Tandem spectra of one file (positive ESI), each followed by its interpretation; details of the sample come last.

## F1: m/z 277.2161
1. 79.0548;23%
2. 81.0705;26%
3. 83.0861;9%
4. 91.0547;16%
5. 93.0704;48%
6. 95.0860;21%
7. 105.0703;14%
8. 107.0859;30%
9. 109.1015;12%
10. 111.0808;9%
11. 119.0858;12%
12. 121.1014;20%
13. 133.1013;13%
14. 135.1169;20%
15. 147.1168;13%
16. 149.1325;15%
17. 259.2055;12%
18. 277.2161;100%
Ion formula C18H29O2+; adduct and structure open. (p = 1.00). tR 11.4 min.
Annotated peaks: 277.2161 = C18H29O2+ precursor; 259.2055 = C18H27O+ (loss of H2O); 149.1325 = C11H17+; 147.1168 = C11H15+; 135.1169 = C10H15+; 133.1013 = C10H13+; 121.1014 = C9H13+; 119.0858 = C9H11+; 111.0808 = C7H11O+; 109.1015 = C8H13+; 107.0859 = C8H11+; 105.0703 = C8H9+; 95.0860 = C7H11+; 93.0704 = C7H9+; 91.0547 = C7H7+; 83.0861 = C6H11+; 81.0705 = C6H9+; 79.0548 = C6H7+

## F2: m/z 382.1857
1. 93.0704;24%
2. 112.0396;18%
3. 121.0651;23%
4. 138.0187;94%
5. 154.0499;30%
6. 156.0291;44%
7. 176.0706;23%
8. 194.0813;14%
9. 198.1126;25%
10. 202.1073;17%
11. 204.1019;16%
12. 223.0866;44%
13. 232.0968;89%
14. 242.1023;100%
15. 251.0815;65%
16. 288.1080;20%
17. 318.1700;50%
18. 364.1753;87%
C19H28NO7+; most likely C19H27NO7 as [M+H]+. No structure assigned. (p = 0.96). tR 11.1 min.
Annotated peaks: 364.1753 = C19H26NO6+ (loss of H2O); 318.1700 = C18H24NO4+ (loss of CH2O2 + H2O); 288.1080 = C12H18NO7+ (loss of C7H10); 242.1023 = C11H16NO5+; 232.0968 = C13H14NO3+; 204.1019 = C12H14NO2+; 202.1073 = C9H16NO4+; 198.1126 = C10H16NO3+; 194.0813 = C10H12NO3+; 176.0706 = C10H10NO2+; 156.0291 = C6H6NO4+; 154.0499 = C7H8NO3+; 138.0187 = C6H4NO3+; 121.0651 = C8H9O+; 112.0396 = C5H6NO2+; 93.0704 = C7H9+

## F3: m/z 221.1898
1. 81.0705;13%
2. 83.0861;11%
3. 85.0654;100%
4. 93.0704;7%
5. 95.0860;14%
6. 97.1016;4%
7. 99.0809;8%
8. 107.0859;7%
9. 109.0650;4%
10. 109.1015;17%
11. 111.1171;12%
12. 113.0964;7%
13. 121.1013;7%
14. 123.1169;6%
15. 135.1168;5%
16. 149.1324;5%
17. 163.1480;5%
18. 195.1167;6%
Ion formula C15H25O+; adduct and structure open. (p = 1.00). tR 11.1 min.
Annotated peaks: 163.1480 = C12H19+ (loss of C3H6O); 149.1324 = C11H17+ (loss of C4H8O); 135.1168 = C10H15+ (loss of C5H10O); 123.1169 = C9H15+ (loss of C6H10O); 121.1013 = C9H13+; 113.0964 = C7H13O+; 111.1171 = C8H15+; 109.1015 = C8H13+; 107.0859 = C8H11+; 99.0809 = C6H11O+; 95.0860 = C7H11+; 93.0704 = C7H9+; 85.0654 = C5H9O+; 83.0861 = C6H11+; 81.0705 = C6H9+

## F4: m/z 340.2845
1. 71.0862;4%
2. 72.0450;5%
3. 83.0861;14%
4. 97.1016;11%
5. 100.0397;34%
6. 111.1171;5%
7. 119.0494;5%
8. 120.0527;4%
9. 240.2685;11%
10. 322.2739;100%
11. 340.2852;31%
C20H38NO3+; most likely C20H37NO3 as [M+H]+. No structure assigned. Likely class: Fatty Acyls. (p = 0.89). tR 11.7 min.
Possible structures for C20H37NO3 [M+H]+ (probability): CCCCCCC=CCCCCCCCCNC(=O)CCC(=O)O (in silico) 0.20; other 0.80
Annotated peaks: 340.2852 = C20H38NO3+ precursor; 322.2739 = C20H36NO2+ (loss of H2O); 240.2685 = C16H34N+; 119.0494 = C8H7O+; 111.1171 = C8H15+; 100.0397 = C4H6NO2+; 97.1016 = C7H13+; 83.0861 = C6H11+; 72.0450 = C3H6NO+

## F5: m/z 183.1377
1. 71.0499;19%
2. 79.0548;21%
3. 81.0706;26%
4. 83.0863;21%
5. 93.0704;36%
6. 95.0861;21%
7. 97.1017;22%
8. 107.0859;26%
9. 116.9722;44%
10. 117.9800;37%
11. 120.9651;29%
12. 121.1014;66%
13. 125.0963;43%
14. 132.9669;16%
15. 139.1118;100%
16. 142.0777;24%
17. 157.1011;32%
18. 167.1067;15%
Ion formula C11H19O2+; adduct and structure open. (p = 0.99). tR 11.2 min.
Annotated peaks: 167.1067 = C10H15O2+ (loss of CH4); 139.1118 = C9H15O+ (loss of C2H4O); 125.0963 = C8H13O+ (loss of C3H6O); 121.1014 = C9H13+ (loss of C2H6O2); 107.0859 = C8H11+ (loss of C3H8O2); 97.1017 = C7H13+ (loss of C4H6O2); 95.0861 = C7H11+ (loss of C4H8O2); 93.0704 = C7H9+ (loss of C4H10O2); 83.0863 = C6H11+; 81.0706 = C6H9+; 79.0548 = C6H7+; 71.0499 = C4H7O+

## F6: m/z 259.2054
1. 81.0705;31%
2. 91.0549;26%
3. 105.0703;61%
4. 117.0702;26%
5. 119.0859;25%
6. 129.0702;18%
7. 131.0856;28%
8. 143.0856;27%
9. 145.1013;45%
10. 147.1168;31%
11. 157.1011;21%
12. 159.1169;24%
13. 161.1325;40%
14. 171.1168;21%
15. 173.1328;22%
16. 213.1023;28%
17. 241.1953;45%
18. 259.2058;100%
Ion formula C18H27O+; adduct and structure open. (p = 1.00). tR 11.3 min.
Annotated peaks: 259.2058 = C18H27O+ precursor; 241.1953 = C18H25+ (loss of H2O); 173.1328 = C13H17+ (loss of C5H10O); 171.1168 = C13H15+ (loss of C5H12O); 161.1325 = C12H17+ (loss of C6H10O); 159.1169 = C12H15+; 157.1011 = C12H13+; 147.1168 = C11H15+; 145.1013 = C11H13+; 143.0856 = C11H11+; 131.0856 = C10H11+; 129.0702 = C10H9+; 119.0859 = C9H11+; 117.0702 = C9H9+; 105.0703 = C8H9+; 91.0549 = C7H7+; 81.0705 = C6H9+

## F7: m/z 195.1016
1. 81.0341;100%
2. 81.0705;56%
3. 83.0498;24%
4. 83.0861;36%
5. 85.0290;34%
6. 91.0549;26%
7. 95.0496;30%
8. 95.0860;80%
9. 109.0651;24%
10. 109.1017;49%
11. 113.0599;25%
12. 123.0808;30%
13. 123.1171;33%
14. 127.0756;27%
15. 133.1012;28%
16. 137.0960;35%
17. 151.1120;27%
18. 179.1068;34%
Ion formula C11H15O3+; adduct and structure open. (p = 1.00). tR 11.6 min.
Annotated peaks: 151.1120 = C10H15O+ (loss of CO2); 137.0960 = C9H13O+ (loss of C2H2O2); 133.1012 = C10H13+ (loss of CH2O3); 127.0756 = C7H11O2+ (loss of C4H4O); 123.1171 = C9H15+ (loss of C2O3); 123.0808 = C8H11O+ (loss of C3H4O2); 113.0599 = C6H9O2+ (loss of C5H6O); 109.1017 = C8H13+ (loss of C3H2O3); 109.0651 = C7H9O+ (loss of C4H6O2); 95.0860 = C7H11+; 95.0496 = C6H7O+; 91.0549 = C7H7+; 85.0290 = C4H5O2+; 83.0861 = C6H11+; 83.0498 = C5H7O+; 81.0705 = C6H9+; 81.0341 = C5H5O+

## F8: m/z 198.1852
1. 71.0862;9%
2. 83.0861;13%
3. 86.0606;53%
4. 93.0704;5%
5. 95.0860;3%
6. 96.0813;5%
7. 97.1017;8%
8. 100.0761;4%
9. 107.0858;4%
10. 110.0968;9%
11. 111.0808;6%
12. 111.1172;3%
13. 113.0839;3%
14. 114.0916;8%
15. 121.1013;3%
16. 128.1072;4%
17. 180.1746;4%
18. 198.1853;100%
Ion formula C12H24NO+; adduct and structure open. (p = 1.00). tR 11.6 min.
Annotated peaks: 198.1853 = C12H24NO+ precursor; 180.1746 = C12H22N+ (loss of H2O); 128.1072 = C7H14NO+ (loss of C5H10); 121.1013 = C9H13+ (loss of C3H11NO); 114.0916 = C6H12NO+ (loss of C6H12); 111.1172 = C8H15+ (loss of C4H9NO); 111.0808 = C7H11O+ (loss of C5H13N); 110.0968 = C7H12N+ (loss of C5H12O); 107.0858 = C8H11+ (loss of C4H13NO); 100.0761 = C5H10NO+ (loss of C7H14); 97.1017 = C7H13+; 96.0813 = C6H10N+; 95.0860 = C7H11+; 93.0704 = C7H9+; 86.0606 = C4H8NO+; 83.0861 = C6H11+; 71.0862 = C5H11+

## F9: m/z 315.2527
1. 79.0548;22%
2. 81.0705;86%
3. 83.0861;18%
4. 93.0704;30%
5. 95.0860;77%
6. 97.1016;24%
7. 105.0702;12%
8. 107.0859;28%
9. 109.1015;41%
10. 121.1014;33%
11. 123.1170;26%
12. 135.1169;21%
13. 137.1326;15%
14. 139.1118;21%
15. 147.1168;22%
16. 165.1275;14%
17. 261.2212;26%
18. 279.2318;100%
C18H35O4+; most likely C18H34O4 as [M+H]+. No structure assigned. (p = 0.81). tR 11.4 min.
Possible structures for C18H34O4 [M+H]+ (probability): 18-hydroxy-(9,10)-epoxy-octadecanoate, O=C(O)CCCCCCCC1OC1CCCCCCCCO 0.10; other 0.90
Annotated peaks: 279.2318 = C18H31O2+ (loss of 2 H2O); 261.2212 = C18H29O+ (loss of 3 H2O); 165.1275 = C11H17O+; 147.1168 = C11H15+; 139.1118 = C9H15O+; 137.1326 = C10H17+; 135.1169 = C10H15+; 123.1170 = C9H15+; 121.1014 = C9H13+; 109.1015 = C8H13+; 107.0859 = C8H11+; 105.0702 = C8H9+; 97.1016 = C7H13+; 95.0860 = C7H11+; 93.0704 = C7H9+; 83.0861 = C6H11+; 81.0705 = C6H9+; 79.0548 = C6H7+

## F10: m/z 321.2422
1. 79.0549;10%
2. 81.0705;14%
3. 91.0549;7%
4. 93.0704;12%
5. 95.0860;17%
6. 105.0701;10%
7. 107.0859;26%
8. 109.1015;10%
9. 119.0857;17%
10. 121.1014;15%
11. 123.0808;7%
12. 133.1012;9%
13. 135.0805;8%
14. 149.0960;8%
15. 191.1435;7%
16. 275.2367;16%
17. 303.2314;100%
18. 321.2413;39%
Ion formula C20H33O3+; adduct and structure open. (p = 1.00). tR 11.0 min.
Annotated peaks: 321.2413 = C20H33O3+ precursor; 303.2314 = C20H31O2+ (loss of H2O); 275.2367 = C19H31O+ (loss of CH2O2); 191.1435 = C13H19O+; 149.0960 = C10H13O+; 135.0805 = C9H11O+; 133.1012 = C10H13+; 123.0808 = C8H11O+; 121.1014 = C9H13+; 119.0857 = C9H11+; 109.1015 = C8H13+; 107.0859 = C8H11+; 105.0701 = C8H9+; 95.0860 = C7H11+; 93.0704 = C7H9+; 91.0549 = C7H7+; 81.0705 = C6H9+; 79.0549 = C6H7+

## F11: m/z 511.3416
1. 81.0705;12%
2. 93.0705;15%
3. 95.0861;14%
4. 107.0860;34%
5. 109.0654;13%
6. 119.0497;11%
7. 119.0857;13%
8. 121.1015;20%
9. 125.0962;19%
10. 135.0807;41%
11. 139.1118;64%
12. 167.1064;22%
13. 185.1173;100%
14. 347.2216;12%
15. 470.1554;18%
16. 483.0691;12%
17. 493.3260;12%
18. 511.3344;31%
Ion formula C32H47O5+; adduct and structure open. (p = 1.00). tR 11.2 min.
Annotated peaks: 347.2216 = C21H31O4+; 185.1173 = C10H17O3+; 167.1064 = C10H15O2+; 139.1118 = C9H15O+; 135.0807 = C9H11O+; 125.0962 = C8H13O+; 121.1015 = C9H13+; 119.0857 = C9H11+; 119.0497 = C8H7O+; 109.0654 = C7H9O+; 107.0860 = C8H11+; 95.0861 = C7H11+; 93.0705 = C7H9+; 81.0705 = C6H9+

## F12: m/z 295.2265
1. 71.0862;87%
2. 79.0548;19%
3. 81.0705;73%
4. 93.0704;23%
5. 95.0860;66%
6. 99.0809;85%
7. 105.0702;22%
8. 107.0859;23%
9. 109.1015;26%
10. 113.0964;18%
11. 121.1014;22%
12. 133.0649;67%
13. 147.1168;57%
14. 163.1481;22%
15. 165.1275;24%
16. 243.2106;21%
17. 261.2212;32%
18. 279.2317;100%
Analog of FA 18:2;O; mass difference -2.0157, -H2. Likely C18H30O3, observed as [M+H]+. Reads as two fewer hydrogens (one more ring or double bond). The link is tentative. tR 11.2 min.
Annotated peaks: 165.1275 = C11H17O+; 163.1481 = C12H19+; 147.1168 = C11H15+; 121.1014 = C9H13+; 109.1015 = C8H13+; 107.0859 = C8H11+; 105.0702 = C8H9+; 99.0809 = C6H11O+; 95.0860 = C7H11+; 93.0704 = C7H9+; 81.0705 = C6H9+; 79.0548 = C6H7+; 71.0862 = C5H11+

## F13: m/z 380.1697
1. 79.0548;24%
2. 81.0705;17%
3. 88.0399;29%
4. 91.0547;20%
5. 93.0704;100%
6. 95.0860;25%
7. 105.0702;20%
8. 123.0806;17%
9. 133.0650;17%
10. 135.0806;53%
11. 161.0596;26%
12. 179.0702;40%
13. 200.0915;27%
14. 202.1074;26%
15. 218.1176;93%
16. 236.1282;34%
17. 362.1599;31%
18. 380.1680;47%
C19H26NO7+; most likely C19H25NO7 as [M+H]+. No structure assigned. (p = 0.79). tR 11.5 min.
Annotated peaks: 380.1680 = C19H26NO7+ precursor; 362.1599 = C19H24NO6+ (loss of H2O); 236.1282 = C13H18NO3+; 218.1176 = C13H16NO2+; 202.1074 = C9H16NO4+; 200.0915 = C9H14NO4+; 179.0702 = C10H11O3+; 161.0596 = C10H9O2+; 135.0806 = C9H11O+; 133.0650 = C9H9O+; 123.0806 = C8H11O+; 105.0702 = C8H9+; 95.0860 = C7H11+; 93.0704 = C7H9+; 91.0547 = C7H7+; 88.0399 = C3H6NO2+; 81.0705 = C6H9+; 79.0548 = C6H7+

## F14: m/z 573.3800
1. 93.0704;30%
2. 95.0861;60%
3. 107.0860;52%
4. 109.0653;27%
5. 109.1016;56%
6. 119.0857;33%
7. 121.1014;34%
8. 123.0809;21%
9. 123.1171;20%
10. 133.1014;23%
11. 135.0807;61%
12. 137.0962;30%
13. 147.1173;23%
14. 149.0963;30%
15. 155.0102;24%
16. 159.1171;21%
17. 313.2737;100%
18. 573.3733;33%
Ion formula C34H53O7+; adduct and structure open. (p = 0.99). tR 11.1 min.
Annotated peaks: 573.3733 = C34H53O7+ precursor; 313.2737 = C19H37O3+; 159.1171 = C12H15+; 149.0963 = C10H13O+; 147.1173 = C11H15+; 137.0962 = C9H13O+; 135.0807 = C9H11O+; 133.1014 = C10H13+; 123.1171 = C9H15+; 123.0809 = C8H11O+; 121.1014 = C9H13+; 119.0857 = C9H11+; 109.1016 = C8H13+; 109.0653 = C7H9O+; 107.0860 = C8H11+; 95.0861 = C7H11+; 93.0704 = C7H9+

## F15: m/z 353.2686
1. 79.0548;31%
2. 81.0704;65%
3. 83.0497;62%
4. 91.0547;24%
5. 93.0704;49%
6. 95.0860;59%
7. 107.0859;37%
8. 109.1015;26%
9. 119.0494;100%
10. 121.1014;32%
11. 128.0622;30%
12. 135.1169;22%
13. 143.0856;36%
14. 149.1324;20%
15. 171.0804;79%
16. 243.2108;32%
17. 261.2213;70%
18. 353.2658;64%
Ion C21H37O4+; neutral C21H36O4, RDBE 4; structure open. tR 11.6 min.
Annotated peaks: 353.2658 = C21H37O4+ precursor; 261.2213 = C18H29O+ (loss of C3H8O3); 243.2108 = C18H27+; 171.0804 = C12H11O+; 149.1324 = C11H17+; 143.0856 = C11H11+; 135.1169 = C10H15+; 128.0622 = C10H8+•; 121.1014 = C9H13+; 119.0494 = C8H7O+; 109.1015 = C8H13+; 107.0859 = C8H11+; 95.0860 = C7H11+; 93.0704 = C7H9+; 91.0547 = C7H7+; 83.0497 = C5H7O+; 81.0704 = C6H9+; 79.0548 = C6H7+

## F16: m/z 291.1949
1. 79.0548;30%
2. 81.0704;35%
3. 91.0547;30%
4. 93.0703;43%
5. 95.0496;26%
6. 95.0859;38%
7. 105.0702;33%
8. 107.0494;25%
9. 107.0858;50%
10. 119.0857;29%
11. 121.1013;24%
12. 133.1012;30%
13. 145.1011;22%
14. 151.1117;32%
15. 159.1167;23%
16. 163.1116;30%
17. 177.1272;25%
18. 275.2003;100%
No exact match. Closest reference: FA 18:2;O3 ([M+H-2H2O]+ 293.2111), shifted by -2.0157 (-H2). Ion formula C18H27O3+. The link is tentative. tR 11.0 min.
Annotated peaks: 163.1116 = C11H15O+; 159.1167 = C12H15+; 151.1117 = C10H15O+; 145.1011 = C11H13+; 133.1012 = C10H13+; 121.1013 = C9H13+; 119.0857 = C9H11+; 107.0858 = C8H11+; 107.0494 = C7H7O+; 105.0702 = C8H9+; 95.0859 = C7H11+; 95.0496 = C6H7O+; 93.0703 = C7H9+; 91.0547 = C7H7+; 81.0704 = C6H9+; 79.0548 = C6H7+

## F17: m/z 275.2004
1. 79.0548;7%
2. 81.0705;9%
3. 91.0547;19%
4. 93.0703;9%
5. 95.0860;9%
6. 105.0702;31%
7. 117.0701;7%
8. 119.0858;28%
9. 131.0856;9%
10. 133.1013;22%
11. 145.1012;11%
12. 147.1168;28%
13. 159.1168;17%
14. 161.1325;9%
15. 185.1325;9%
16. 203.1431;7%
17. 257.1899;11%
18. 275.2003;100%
Ion formula C18H27O2+; adduct and structure open. Likely class: Fatty Acyls. (p = 1.00) May be an in-source fragment of F16. tR 10.9 min.
Annotated peaks: 275.2003 = C18H27O2+ precursor; 257.1899 = C18H25O+ (loss of H2O); 203.1431 = C14H19O+ (loss of C4H8O); 185.1325 = C14H17+ (loss of C4H10O2); 161.1325 = C12H17+; 159.1168 = C12H15+; 147.1168 = C11H15+; 145.1012 = C11H13+; 133.1013 = C10H13+; 131.0856 = C10H11+; 119.0858 = C9H11+; 117.0701 = C9H9+; 105.0702 = C8H9+; 95.0860 = C7H11+; 93.0703 = C7H9+; 91.0547 = C7H7+; 81.0705 = C6H9+; 79.0548 = C6H7+

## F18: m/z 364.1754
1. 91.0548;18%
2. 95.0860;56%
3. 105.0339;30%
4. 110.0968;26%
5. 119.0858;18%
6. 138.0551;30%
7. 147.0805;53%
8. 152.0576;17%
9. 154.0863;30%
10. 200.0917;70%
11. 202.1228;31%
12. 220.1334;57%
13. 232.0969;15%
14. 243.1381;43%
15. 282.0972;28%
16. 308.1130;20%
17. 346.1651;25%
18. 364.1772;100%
Ion formula C19H26NO6+; adduct and structure open. (p = 0.99). tR 11.4 min.
Annotated peaks: 364.1772 = C19H26NO6+ precursor; 346.1651 = C19H24NO5+ (loss of H2O); 308.1130 = C15H18NO6+ (loss of C4H8); 282.0972 = C13H16NO6+ (loss of C6H10); 243.1381 = C16H19O2+; 232.0969 = C13H14NO3+; 220.1334 = C13H18NO2+; 202.1228 = C13H16NO+; 200.0917 = C9H14NO4+; 154.0863 = C8H12NO2+; 147.0805 = C10H11O+; 138.0551 = C7H8NO2+; 119.0858 = C9H11+; 110.0968 = C7H12N+; 105.0339 = C7H5O+; 95.0860 = C7H11+; 91.0548 = C7H7+

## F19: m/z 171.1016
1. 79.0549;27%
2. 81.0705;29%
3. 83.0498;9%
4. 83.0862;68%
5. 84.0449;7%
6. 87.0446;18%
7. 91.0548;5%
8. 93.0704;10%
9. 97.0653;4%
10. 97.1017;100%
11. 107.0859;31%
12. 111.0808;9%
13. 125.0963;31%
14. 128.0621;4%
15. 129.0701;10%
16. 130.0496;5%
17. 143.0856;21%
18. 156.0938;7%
Ion formula C9H15O3+; adduct and structure open. (p = 1.00). tR 11.3 min.
Possible structures for C9H14O3 [M+H]+ (probability): 3-butyl-3-methyloxolane-2,5-dione, CCCCC1(C)CC(=O)OC1=O 0.06; 4-butyloxane-2,6-dione, CCCCC1CC(=O)OC(=O)C1 0.04; other 0.90
Annotated peaks: 125.0963 = C8H13O+ (loss of CH2O2); 111.0808 = C7H11O+ (loss of C2H4O2); 107.0859 = C8H11+ (loss of CH2O2 + H2O); 97.1017 = C7H13+ (loss of C2H2O3); 97.0653 = C6H9O+ (loss of C3H6O2); 93.0704 = C7H9+ (loss of C2H6O3); 91.0548 = C7H7+ (loss of C2H8O3); 87.0446 = C4H7O2+ (loss of C5H8O); 83.0862 = C6H11+ (loss of C3H4O3); 83.0498 = C5H7O+ (loss of C4H8O2); 81.0705 = C6H9+ (loss of C3H6O3); 79.0549 = C6H7+ (loss of C3H8O3)

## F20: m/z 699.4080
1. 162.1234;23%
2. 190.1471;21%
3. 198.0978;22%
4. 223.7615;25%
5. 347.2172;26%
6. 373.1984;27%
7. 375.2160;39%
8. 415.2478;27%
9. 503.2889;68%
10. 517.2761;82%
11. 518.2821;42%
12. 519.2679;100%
No annotation. tR 11.5 min.

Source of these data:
Run type: blank
Title: Streptomyces clavuligerus Lab
MassIVE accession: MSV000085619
